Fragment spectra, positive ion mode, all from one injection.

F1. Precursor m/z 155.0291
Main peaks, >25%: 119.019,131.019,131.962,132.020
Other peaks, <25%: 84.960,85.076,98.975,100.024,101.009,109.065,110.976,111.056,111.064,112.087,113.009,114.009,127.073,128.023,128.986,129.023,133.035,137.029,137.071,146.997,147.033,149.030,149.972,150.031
Not annotated. Retention 0.4 min.

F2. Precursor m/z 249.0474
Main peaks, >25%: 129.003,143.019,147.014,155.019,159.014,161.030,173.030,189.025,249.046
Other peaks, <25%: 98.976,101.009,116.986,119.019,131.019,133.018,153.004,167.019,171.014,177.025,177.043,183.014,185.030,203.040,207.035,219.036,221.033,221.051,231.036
Unassigned. Retention 0.3 min.

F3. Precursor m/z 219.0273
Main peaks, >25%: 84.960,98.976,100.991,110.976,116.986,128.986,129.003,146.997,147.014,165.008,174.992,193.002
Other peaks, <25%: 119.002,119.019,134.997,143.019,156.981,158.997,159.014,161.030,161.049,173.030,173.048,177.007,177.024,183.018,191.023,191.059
Unknown. Retention 0.3 min.

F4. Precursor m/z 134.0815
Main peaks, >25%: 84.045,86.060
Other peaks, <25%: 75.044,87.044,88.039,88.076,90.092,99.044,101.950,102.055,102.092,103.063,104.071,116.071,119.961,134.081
Ion C5H12NO3+, likely [M+H]+ of C5H11NO3; structure open. Retention 0.3 min.
Peaks:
75.044: C3H7O2+
84.045: C4H6NO+
86.060: C4H8NO+
88.076: C4H10NO+
116.071: C5H10NO2+
134.081: C5H12NO3+ precursor

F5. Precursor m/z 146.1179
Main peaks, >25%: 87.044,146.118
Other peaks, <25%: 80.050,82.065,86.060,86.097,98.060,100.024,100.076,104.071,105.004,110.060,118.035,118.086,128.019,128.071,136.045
The ion is C7H16NO2+. Likely class: Carboxylic acids and derivatives. Retention 0.4 min.
Peaks:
82.065: C5H8N+
86.060: C4H8NO+
86.097: C5H12N+
87.044: C4H7O2+
98.060: C5H8NO+
118.086: C5H12NO2+
146.118: C7H16NO2+ precursor

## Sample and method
Source given for the study: Homo sapiens
Acquired on: Q Exactive
This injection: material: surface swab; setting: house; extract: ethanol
Dataset: Homechem LCMS data
Keywords: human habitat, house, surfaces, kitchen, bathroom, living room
